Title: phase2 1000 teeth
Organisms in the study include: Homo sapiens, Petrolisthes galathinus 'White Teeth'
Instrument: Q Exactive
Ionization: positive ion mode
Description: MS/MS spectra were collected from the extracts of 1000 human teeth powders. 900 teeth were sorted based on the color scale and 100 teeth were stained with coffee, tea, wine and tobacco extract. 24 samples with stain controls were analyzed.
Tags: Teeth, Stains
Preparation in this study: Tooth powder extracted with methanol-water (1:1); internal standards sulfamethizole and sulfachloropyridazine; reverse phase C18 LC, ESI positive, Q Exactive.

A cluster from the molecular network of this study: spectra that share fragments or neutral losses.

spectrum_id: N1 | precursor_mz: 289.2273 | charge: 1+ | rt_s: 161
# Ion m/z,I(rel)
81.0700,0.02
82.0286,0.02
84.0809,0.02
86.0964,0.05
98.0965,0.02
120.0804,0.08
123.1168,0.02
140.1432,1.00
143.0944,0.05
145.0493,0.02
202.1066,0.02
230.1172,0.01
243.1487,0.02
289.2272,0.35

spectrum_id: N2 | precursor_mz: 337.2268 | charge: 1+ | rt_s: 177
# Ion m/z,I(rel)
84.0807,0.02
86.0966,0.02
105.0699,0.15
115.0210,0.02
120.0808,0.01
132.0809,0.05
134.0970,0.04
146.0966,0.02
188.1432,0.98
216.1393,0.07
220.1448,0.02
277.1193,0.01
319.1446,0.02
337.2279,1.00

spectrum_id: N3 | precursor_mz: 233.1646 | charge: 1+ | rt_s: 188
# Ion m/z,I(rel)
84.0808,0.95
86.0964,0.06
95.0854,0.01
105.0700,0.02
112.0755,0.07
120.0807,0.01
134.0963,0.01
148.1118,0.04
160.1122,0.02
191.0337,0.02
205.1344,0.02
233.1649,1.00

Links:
N2 = N3 +C8H8 (104.0622)
N2 = N1 +C4 (47.9995)

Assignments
N2: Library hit: CCC(=O)N(c1ccccc1)C1CCN(CCc2ccccc2)CC1; C22H28N2O; [M+H]+.
N3: Composition C14H21N2O+; not identified further.
N1: Bupivacaine, CCCCN1CCCCC1C(=O)Nc1c(C)cccc1C; C18H28N2O, [M+H]+. No standard was run.
